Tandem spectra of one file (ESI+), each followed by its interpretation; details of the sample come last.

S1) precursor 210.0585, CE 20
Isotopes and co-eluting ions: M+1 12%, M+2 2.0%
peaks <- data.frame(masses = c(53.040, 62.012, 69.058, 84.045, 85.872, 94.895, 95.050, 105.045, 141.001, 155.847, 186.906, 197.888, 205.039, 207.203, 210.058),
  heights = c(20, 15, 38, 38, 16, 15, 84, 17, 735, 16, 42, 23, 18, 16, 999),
  ion = c(NA, NA, NA, "C4H6NO+", NA, NA, "C6H7O+", NA, "C6H5O2S+", NA, NA, NA, NA, NA, "C10H12NO2S+ precursor"))
-> Composition C10H12NO2S+; not identified further. Confidence 0.97. RT 3.5 min.

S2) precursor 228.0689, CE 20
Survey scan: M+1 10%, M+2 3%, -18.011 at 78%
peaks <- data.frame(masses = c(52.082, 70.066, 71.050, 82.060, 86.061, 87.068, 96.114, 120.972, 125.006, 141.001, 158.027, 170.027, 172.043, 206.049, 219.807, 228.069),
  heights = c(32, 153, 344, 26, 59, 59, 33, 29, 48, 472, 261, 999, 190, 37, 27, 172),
  ion = c(NA, "C4H8N+", "C4H7O+", NA, "C4H8NO+", NA, NA, NA, "C6H5OS+", "C6H5O2S+", "C6H8NO2S+", "C7H8NO2S+", "C7H10NO2S+", NA, NA, "C10H14NO3S+ precursor"))
-> Ion C10H14NO3S+, likely [M+H]+ of C10H13NO3S; structure open. Confidence 0.93. RT 3.4 min.
Chance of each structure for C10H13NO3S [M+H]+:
  N-(3-oxobutyl)benzenesulfonamide, CC(=O)CCNS(=O)(=O)c1ccccc1, p=0.36
  N-(4-oxobutyl)benzenesulfonamide, O=CCCCNS(=O)(=O)c1ccccc1, p=0.06
  something else, p=0.58

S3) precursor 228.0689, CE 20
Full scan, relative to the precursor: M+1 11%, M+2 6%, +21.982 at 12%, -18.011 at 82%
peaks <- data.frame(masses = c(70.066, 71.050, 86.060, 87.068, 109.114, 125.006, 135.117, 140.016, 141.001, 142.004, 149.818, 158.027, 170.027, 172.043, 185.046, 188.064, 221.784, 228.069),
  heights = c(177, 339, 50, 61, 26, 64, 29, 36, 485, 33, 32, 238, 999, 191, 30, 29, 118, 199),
  ion = c("C4H8N+", "C4H7O+", "C4H8NO+", NA, NA, "C6H5OS+", NA, NA, "C6H5O2S+", NA, NA, "C6H8NO2S+", "C7H8NO2S+", "C7H10NO2S+", NA, NA, NA, "C10H14NO3S+ precursor"))
-> Ion C10H14NO3S+, likely [M+H]+ of C10H13NO3S; structure open. Confidence 0.93. RT 3.0 min.
Chance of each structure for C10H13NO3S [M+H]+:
  N-(3-oxobutyl)benzenesulfonamide, CC(=O)CCNS(=O)(=O)c1ccccc1, p=0.36
  N-(4-oxobutyl)benzenesulfonamide, O=CCCCNS(=O)(=O)c1ccccc1, p=0.06
  something else, p=0.58

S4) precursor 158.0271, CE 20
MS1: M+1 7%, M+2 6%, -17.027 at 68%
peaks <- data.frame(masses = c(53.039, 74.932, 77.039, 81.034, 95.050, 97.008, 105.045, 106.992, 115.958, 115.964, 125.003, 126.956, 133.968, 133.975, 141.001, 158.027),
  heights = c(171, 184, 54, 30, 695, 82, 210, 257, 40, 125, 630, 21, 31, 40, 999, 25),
  ion = c("C4H5+", NA, "C6H5+", NA, "C6H7O+", NA, NA, NA, NA, NA, NA, NA, NA, NA, "C6H5O2S+", "C6H8NO2S+ precursor"))
-> Composition C6H8NO2S+; not identified further. Confidence 1.00. RT 2.9 min.

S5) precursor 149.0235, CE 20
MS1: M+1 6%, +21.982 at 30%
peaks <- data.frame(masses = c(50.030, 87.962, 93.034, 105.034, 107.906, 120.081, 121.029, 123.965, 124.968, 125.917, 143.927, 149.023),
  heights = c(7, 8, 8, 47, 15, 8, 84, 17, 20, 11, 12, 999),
  ion = c(NA, NA, "C6H5O+", "C7H5O+", NA, NA, "C7H5O2+", NA, NA, NA, NA, "C8H5O3+ precursor"))
-> Composition C8H5O3+; not identified further. Confidence 1.00. RT 3.6 min.

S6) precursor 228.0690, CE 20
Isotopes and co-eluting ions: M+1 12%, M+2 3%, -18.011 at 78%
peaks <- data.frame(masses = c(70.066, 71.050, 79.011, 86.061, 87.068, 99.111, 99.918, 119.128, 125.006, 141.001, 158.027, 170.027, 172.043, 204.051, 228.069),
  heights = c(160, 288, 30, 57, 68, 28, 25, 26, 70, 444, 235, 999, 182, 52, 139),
  ion = c("C4H8N+", "C4H7O+", NA, "C4H8NO+", NA, NA, NA, NA, "C6H5OS+", "C6H5O2S+", "C6H8NO2S+", "C7H8NO2S+", "C7H10NO2S+", NA, "C10H14NO3S+ precursor"))
-> Ion C10H14NO3S+, likely [M+H]+ of C10H13NO3S; structure open. Confidence 0.93. RT 3.5 min.
Chance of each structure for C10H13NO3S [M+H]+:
  N-(3-oxobutyl)benzenesulfonamide, CC(=O)CCNS(=O)(=O)c1ccccc1, p=0.36
  N-(4-oxobutyl)benzenesulfonamide, O=CCCCNS(=O)(=O)c1ccccc1, p=0.06
  something else, p=0.58

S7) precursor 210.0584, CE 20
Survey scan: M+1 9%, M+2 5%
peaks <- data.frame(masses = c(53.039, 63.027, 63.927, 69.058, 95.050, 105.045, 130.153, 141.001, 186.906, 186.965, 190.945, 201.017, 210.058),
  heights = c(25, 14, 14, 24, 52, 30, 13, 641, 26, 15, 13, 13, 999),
  ion = c(NA, NA, NA, NA, "C6H7O+", NA, NA, "C6H5O2S+", NA, NA, NA, NA, "C10H12NO2S+ precursor"))
-> Composition C10H12NO2S+; not identified further. Confidence 0.97. RT 3.1 min.

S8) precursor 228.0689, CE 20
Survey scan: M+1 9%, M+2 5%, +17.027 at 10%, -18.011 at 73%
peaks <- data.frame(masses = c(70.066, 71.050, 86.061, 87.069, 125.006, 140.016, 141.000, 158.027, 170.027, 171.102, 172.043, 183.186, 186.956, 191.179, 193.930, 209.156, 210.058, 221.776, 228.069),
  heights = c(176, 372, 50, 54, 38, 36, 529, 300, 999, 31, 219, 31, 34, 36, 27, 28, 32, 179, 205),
  ion = c("C4H8N+", "C4H7O+", "C4H8NO+", NA, NA, NA, "C6H5O2S+", "C6H8NO2S+", "C7H8NO2S+", NA, "C7H10NO2S+", NA, NA, NA, NA, NA, NA, NA, "C10H14NO3S+ precursor"))
-> Ion C10H14NO3S+, likely [M+H]+ of C10H13NO3S; structure open. Class: Benzene and substituted derivatives. Confidence 0.93. RT 3.2 min.
Chance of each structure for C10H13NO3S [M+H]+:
  N-(3-oxobutyl)benzenesulfonamide, CC(=O)CCNS(=O)(=O)c1ccccc1, p=0.36
  N-(4-oxobutyl)benzenesulfonamide, O=CCCCNS(=O)(=O)c1ccccc1, p=0.06
  something else, p=0.58

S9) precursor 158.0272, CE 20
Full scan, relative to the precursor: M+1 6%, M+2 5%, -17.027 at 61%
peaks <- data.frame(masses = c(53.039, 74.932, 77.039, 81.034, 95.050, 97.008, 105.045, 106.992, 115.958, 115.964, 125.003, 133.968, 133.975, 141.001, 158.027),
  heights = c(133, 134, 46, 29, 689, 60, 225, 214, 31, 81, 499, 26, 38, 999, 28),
  ion = c("C4H5+", NA, "C6H5+", NA, "C6H7O+", NA, NA, NA, NA, NA, NA, NA, NA, "C6H5O2S+", "C6H8NO2S+ precursor"))
-> Composition C6H8NO2S+; not identified further. Class: Benzene and substituted derivatives. Confidence 1.00. RT 3.3 min.

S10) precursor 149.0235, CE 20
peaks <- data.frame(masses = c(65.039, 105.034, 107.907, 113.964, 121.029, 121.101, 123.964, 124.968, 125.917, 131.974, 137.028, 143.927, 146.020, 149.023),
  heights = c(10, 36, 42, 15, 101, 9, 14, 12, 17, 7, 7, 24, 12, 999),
  ion = c("C5H5+", "C7H5O+", NA, NA, "C7H5O2+", NA, NA, NA, NA, NA, NA, NA, NA, "C8H5O3+ precursor"))
-> Composition C8H5O3+; not identified further. Confidence 0.96. RT 2.9 min.

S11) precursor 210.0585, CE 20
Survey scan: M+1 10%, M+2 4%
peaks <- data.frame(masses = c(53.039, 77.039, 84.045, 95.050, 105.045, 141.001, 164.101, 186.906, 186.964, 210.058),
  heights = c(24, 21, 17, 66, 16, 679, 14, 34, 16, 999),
  ion = c(NA, NA, NA, "C6H7O+", NA, "C6H5O2S+", NA, NA, NA, "C10H12NO2S+ precursor"))
-> Composition C10H12NO2S+; not identified further. Confidence 0.97. RT 2.8 min.

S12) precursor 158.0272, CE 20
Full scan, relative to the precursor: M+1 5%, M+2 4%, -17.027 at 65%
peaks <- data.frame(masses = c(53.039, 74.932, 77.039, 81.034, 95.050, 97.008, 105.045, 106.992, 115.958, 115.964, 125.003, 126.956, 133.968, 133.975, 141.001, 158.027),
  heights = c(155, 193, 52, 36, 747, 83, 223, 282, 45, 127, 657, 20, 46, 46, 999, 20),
  ion = c("C4H5+", NA, "C6H5+", NA, "C6H7O+", NA, NA, NA, NA, NA, NA, NA, NA, NA, "C6H5O2S+", "C6H8NO2S+ precursor"))
-> Composition C6H8NO2S+; not identified further. Confidence 1.00. RT 3.5 min.

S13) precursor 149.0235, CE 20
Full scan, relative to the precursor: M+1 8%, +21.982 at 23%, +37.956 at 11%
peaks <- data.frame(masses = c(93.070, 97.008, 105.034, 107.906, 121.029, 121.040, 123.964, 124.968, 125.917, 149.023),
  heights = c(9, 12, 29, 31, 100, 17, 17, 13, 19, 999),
  ion = c(NA, NA, "C7H5O+", NA, "C7H5O2+", NA, NA, NA, NA, "C8H5O3+ precursor"))
-> Composition C8H5O3+; not identified further. Confidence 0.91. RT 3.4 min.

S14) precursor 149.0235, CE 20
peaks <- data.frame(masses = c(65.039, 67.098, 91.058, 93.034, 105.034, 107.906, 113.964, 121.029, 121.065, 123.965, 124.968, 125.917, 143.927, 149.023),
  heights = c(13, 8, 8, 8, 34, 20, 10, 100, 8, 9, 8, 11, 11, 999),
  ion = c("C5H5+", NA, NA, "C6H5O+", "C7H5O+", NA, NA, "C7H5O2+", NA, NA, NA, NA, NA, "C8H5O3+ precursor"))
-> Composition C8H5O3+; not identified further. Confidence 1.00. RT 3.3 min.

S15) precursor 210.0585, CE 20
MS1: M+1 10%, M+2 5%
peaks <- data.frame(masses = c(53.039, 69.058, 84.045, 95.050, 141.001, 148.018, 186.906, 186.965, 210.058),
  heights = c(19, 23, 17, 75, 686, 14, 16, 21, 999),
  ion = c(NA, NA, NA, "C6H7O+", "C6H5O2S+", NA, NA, NA, "C10H12NO2S+ precursor"))
-> Composition C10H12NO2S+; not identified further. Confidence 0.97. RT 3.0 min.

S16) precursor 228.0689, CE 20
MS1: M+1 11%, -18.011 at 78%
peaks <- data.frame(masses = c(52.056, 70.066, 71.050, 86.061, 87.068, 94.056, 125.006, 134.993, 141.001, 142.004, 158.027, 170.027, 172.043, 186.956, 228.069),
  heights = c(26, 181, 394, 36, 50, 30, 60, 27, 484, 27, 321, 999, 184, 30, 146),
  ion = c(NA, "C4H8N+", "C4H7O+", NA, NA, NA, "C6H5OS+", NA, "C6H5O2S+", NA, "C6H8NO2S+", "C7H8NO2S+", "C7H10NO2S+", NA, "C10H14NO3S+ precursor"))
-> Ion C10H14NO3S+, likely [M+H]+ of C10H13NO3S; structure open. Confidence 0.93. RT 2.8 min.
Chance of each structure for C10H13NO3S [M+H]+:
  N-(3-oxobutyl)benzenesulfonamide, CC(=O)CCNS(=O)(=O)c1ccccc1, p=0.36
  N-(4-oxobutyl)benzenesulfonamide, O=CCCCNS(=O)(=O)c1ccccc1, p=0.06
  something else, p=0.58

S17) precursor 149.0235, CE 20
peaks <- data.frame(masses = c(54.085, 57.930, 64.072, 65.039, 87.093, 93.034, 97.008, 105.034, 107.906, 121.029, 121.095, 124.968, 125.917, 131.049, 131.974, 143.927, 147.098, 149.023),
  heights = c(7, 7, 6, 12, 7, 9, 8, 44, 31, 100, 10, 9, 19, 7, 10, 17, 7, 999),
  ion = c(NA, NA, NA, "C5H5+", NA, "C6H5O+", NA, "C7H5O+", NA, "C7H5O2+", NA, NA, NA, NA, NA, NA, NA, "C8H5O3+ precursor"))
-> Composition C8H5O3+; not identified further. Confidence 0.98. RT 2.7 min.

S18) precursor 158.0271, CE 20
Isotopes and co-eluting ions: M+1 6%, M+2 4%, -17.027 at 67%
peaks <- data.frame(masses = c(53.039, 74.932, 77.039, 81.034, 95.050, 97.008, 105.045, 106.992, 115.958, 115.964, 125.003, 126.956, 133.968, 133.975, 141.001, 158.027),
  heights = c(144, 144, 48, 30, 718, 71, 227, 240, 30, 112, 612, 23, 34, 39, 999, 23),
  ion = c("C4H5+", NA, "C6H5+", NA, "C6H7O+", NA, NA, NA, NA, NA, NA, NA, NA, NA, "C6H5O2S+", "C6H8NO2S+ precursor"))
-> Composition C6H8NO2S+; not identified further. Confidence 1.00. RT 3.1 min.

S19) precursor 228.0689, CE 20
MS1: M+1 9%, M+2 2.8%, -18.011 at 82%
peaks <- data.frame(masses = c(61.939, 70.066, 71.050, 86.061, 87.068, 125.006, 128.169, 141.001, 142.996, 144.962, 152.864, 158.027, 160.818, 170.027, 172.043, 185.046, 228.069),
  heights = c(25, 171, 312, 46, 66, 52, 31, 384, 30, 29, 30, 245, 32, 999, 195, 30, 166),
  ion = c(NA, "C4H8N+", "C4H7O+", "C4H8NO+", NA, "C6H5OS+", NA, "C6H5O2S+", NA, NA, NA, "C6H8NO2S+", NA, "C7H8NO2S+", "C7H10NO2S+", NA, "C10H14NO3S+ precursor"))
-> Ion C10H14NO3S+, likely [M+H]+ of C10H13NO3S; structure open. Confidence 0.93. RT 2.7 min.
Chance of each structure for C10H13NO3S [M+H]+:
  N-(3-oxobutyl)benzenesulfonamide, CC(=O)CCNS(=O)(=O)c1ccccc1, p=0.36
  N-(4-oxobutyl)benzenesulfonamide, O=CCCCNS(=O)(=O)c1ccccc1, p=0.06
  something else, p=0.58

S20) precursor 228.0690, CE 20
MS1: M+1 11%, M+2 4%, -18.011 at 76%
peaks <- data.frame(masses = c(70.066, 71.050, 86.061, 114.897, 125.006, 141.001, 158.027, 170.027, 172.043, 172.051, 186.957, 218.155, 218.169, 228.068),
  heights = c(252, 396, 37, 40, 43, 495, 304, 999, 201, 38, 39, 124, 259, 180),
  ion = c("C4H8N+", "C4H7O+", NA, NA, "C6H5OS+", "C6H5O2S+", "C6H8NO2S+", "C7H8NO2S+", "C7H10NO2S+", NA, NA, NA, NA, "C10H14NO3S+ precursor"))
-> Ion C10H14NO3S+, likely [M+H]+ of C10H13NO3S; structure open. Confidence 0.93. RT 3.7 min.
Chance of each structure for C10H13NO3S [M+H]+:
  N-(3-oxobutyl)benzenesulfonamide, CC(=O)CCNS(=O)(=O)c1ccccc1, p=0.36
  N-(4-oxobutyl)benzenesulfonamide, O=CCCCNS(=O)(=O)c1ccccc1, p=0.06
  something else, p=0.58

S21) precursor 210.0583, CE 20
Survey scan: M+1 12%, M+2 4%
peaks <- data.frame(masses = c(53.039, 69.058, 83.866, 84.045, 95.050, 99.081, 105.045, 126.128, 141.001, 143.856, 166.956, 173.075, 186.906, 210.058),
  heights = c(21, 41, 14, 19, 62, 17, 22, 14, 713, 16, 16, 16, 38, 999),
  ion = c(NA, NA, NA, NA, "C6H7O+", NA, NA, NA, "C6H5O2S+", NA, NA, NA, NA, "C10H12NO2S+ precursor"))
-> Composition C10H12NO2S+; not identified further. Confidence 0.97. RT 3.6 min.

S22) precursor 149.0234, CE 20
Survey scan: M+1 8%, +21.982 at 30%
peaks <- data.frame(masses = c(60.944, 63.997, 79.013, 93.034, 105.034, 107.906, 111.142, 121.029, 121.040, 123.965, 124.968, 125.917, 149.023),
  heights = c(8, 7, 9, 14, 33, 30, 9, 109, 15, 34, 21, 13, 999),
  ion = c(NA, NA, NA, "C6H5O+", "C7H5O+", NA, NA, "C7H5O2+", NA, NA, NA, NA, "C8H5O3+ precursor"))
-> Composition C8H5O3+; not identified further. Confidence 1.00. RT 3.8 min.

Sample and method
Instrument: Thermo Q Exactive HF hybrid Orbitrap
Study design: Particulate metabolites were measured in surface seawater near the Hawaiian coast during a volcanic eruption. Stations differ in impact from lava-driven upwelling, with one station inside a phytoplankton bloom and another oligotrophic. The study asks how community metabolism differs between them.
Run details: run type: pooled QC; material: Phytoplankton
Project: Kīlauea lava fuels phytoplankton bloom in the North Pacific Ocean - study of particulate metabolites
